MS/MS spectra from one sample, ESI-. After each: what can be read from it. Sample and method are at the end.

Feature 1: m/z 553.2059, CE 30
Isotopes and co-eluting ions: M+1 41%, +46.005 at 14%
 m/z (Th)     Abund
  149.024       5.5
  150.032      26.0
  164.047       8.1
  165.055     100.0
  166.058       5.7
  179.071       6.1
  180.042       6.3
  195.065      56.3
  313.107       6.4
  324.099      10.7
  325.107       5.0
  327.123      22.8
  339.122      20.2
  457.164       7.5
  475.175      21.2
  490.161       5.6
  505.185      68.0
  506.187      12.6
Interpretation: Ion C30H33O10-, likely [M-H]- of C30H34O10; structure open. Retention 3.1 min.
Candidates for C30H34O10 [M-H]-, with the chance of each: COc1cc(C(O)C(CO)Oc2ccc(C3Oc4c(OC)cc(C=CCO)cc4C3CO)cc2OC)ccc1O, p=0.38; COc1cc(CC2(O)COC(c3cc4c(c(OC)c3)OC(CO)(c3ccc(O)c(OC)c3)C4)C2CO)ccc1O, p=0.04; Lappaol E, COc1cc(CC2C(=O)OCC2Cc2ccc(OC(CO)C(O)c3ccc(O)c(OC)c3)c(OC)c2)ccc1O, p=0.04; something else, p=0.54
Assigned peaks: 149.024: C8H5O3-; 150.032: C8H6O3-•; 165.055: C9H9O3-; 179.071: C10H11O3-; 195.065: C10H11O4-; 313.107: C18H17O5-; 324.099: C19H16O5-•; 325.107: C19H17O5-; 327.123: C19H19O5-; 339.122: C20H19O5-; 457.164: C28H25O6- (loss of C2H8O4); 475.175: C28H27O7- (loss of C2H6O3); 505.185: C29H29O8- (loss of CH4O2)

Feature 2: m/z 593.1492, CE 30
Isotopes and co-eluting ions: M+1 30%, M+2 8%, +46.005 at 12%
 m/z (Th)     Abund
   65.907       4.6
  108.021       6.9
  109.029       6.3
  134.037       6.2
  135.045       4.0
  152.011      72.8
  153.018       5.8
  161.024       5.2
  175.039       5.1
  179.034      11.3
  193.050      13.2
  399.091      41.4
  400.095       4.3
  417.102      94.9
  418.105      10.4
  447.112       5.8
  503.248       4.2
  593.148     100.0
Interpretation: Ion C27H29O15-, likely [M-H]- of C27H30O15; structure open. Likely class: Organooxygen compounds. Retention 3.1 min.
Candidates for C27H30O15 [M-H]-, with the chance of each: COc1cc(C=CC(=O)OCC2(O)COC(OC3C(Oc4ccc(O)c(C(=O)O)c4)OCC(O)C3O)C2O)ccc1O (in silico), p=0.10; something else, p=0.90
Assigned peaks: 109.029: C6H5O2-; 135.045: C8H7O2-; 152.011: C7H4O4-•; 153.018: C7H5O4-; 161.024: C9H5O3-; 175.039: C10H7O3-; 179.034: C9H7O4-; 193.050: C10H9O4-; 399.091: C17H19O11-; 417.102: C17H21O12-; 447.112: C18H23O13-; 593.148: precursor

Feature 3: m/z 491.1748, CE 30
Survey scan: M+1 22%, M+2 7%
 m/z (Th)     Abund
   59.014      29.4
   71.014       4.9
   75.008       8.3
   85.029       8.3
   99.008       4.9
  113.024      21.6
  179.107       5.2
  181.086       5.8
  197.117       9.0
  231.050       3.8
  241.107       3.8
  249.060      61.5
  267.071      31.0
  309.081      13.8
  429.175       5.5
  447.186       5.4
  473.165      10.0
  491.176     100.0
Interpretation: Ion C21H31O13-, likely [M-H]- of C21H32O13; structure open. Retention 3.1 min.
Assigned peaks: 59.014: C2H3O2-; 71.014: C3H3O2-; 75.008: C2H3O3-; 85.029: C4H5O2-; 99.008: C4H3O3-; 113.024: C5H5O3-; 179.107: C11H15O2-; 181.086: C10H13O3-; 197.117: C11H17O3-; 231.050: C9H11O7-; 241.107: C12H17O5-; 249.060: C9H13O8-; 267.071: C9H15O9-; 309.081: C11H17O10-; 429.175: C20H29O10- (loss of CH2O3); 447.186: C20H31O11- (loss of CO2); 473.165: C21H29O12- (loss of H2O); 491.176: precursor

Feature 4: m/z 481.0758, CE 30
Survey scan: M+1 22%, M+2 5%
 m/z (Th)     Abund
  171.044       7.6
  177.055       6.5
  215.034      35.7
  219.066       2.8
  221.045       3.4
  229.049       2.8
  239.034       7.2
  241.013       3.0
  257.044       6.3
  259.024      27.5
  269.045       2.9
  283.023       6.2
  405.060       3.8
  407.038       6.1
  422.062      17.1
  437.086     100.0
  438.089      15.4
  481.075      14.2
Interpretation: Ion C24H17O11-, likely [M-H]- of C24H18O11; structure open. Retention 3.1 min.
Assigned peaks: 171.044: C11H7O2-; 177.055: C10H9O3-; 215.034: C12H7O4-; 257.044: C14H9O5-; 259.024: C13H7O6-; 407.038: C21H11O9- (loss of C3H6O2); 422.062: C22H14O9-•; 437.086: C23H17O9- (loss of CO2); 481.075: precursor

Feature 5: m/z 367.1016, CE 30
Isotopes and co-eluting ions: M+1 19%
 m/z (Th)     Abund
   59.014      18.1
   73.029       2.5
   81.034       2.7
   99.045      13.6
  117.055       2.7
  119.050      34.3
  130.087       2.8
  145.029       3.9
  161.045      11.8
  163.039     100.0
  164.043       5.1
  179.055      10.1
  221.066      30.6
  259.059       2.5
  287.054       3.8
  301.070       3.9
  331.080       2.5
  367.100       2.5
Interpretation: Ion C17H19O9-, likely [M-H]- of C17H20O9; structure open. Retention 3.1 min.
Assigned peaks: 59.014: C2H3O2-; 99.045: C5H7O2-; 119.050: C8H7O-; 161.045: C6H9O5-; 163.039: C9H7O3-; 179.055: C6H11O6-; 221.066: C8H13O7-; 367.100: precursor

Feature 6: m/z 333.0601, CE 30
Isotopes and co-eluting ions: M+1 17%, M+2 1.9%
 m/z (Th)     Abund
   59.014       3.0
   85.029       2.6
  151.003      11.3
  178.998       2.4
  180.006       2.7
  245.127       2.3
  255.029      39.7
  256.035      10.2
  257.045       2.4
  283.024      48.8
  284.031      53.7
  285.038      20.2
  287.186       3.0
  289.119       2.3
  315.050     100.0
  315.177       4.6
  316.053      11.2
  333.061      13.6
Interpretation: Ion C16H13O8-, likely [M-H]- of C16H14O8; structure open. Retention 3.1 min.
Candidates for C16H14O8 [M-H]-, with the chance of each: COC1(c2ccc(O)cc2)Oc2cc(O)cc(O)c2C(=O)C1(O)O, p=0.12; COC1(O)C(=O)c2c(O)cc(O)cc2OC1(O)c1ccc(O)cc1 (in silico), p=0.07; COC1(O)C(=O)c2c(O)cc(O)cc2OC1c1ccc(O)c(O)c1, p=0.03; COC(c1ccc(O)c(O)c1)C1(O)Oc2cc(O)cc(O)c2C1=O (in silico), p=0.03; something else, p=0.75
Assigned peaks: 284.031: C15H8O6-•; 315.050: C16H11O7- (loss of H2O); 333.061: precursor

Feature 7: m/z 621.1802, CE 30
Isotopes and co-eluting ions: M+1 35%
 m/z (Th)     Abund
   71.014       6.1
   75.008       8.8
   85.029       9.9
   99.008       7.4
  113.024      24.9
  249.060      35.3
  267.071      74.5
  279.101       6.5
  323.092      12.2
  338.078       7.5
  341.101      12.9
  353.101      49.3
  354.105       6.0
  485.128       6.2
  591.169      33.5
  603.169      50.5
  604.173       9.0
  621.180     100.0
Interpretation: The ion is C29H33O15-. Retention 3.1 min.
Assigned peaks: 71.014: C3H3O2-; 75.008: C2H3O3-; 85.029: C4H5O2-; 99.008: C4H3O3-; 113.024: C5H5O3-; 249.060: C9H13O8-; 267.071: C9H15O9-; 279.101: C18H15O3-; 323.092: C19H15O5-; 338.078: C19H14O6-•; 341.101: C19H17O6-; 353.101: C20H17O6-; 485.128: C21H25O13-; 591.169: C28H31O14- (loss of CH2O); 603.169: C29H31O14- (loss of H2O); 621.180: precursor

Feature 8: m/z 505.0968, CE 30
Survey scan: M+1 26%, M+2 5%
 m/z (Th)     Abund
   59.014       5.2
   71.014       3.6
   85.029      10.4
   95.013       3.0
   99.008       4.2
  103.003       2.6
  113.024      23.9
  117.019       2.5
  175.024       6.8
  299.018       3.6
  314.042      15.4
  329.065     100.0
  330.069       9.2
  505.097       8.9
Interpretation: The ion is C23H21O13-. Likely class: Flavonoids. Retention 3.1 min.
Assigned peaks: 59.014: C2H3O2-; 85.029: C4H5O2-; 99.008: C4H3O3-; 113.024: C5H5O3-; 175.024: C6H7O6-; 314.042: C16H10O7-•; 329.065: C17H13O7-; 505.097: precursor

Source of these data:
Species: Medicago sativa (alfalfa silage)
Acquired on: Thermo Orbitrap Exploris 120
Study design: Alfalfa silage was prepared with or without a Lactiplantibacillus plantarum BX62 inoculant and analysed by untargeted metabolomics. The study asks whether inoculation changes silage flavonoid content, which is linked to higher milk fat in goats fed the silage.
Method: negative mode
Treatment: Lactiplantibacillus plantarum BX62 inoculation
Material: alfalfa silage
Run details: sample source: BX62 Silage; chromatography: Reversed phase; Phenomenex Kinetex HILIC (50 x 2.1 mm, 2.6 μm)
Study: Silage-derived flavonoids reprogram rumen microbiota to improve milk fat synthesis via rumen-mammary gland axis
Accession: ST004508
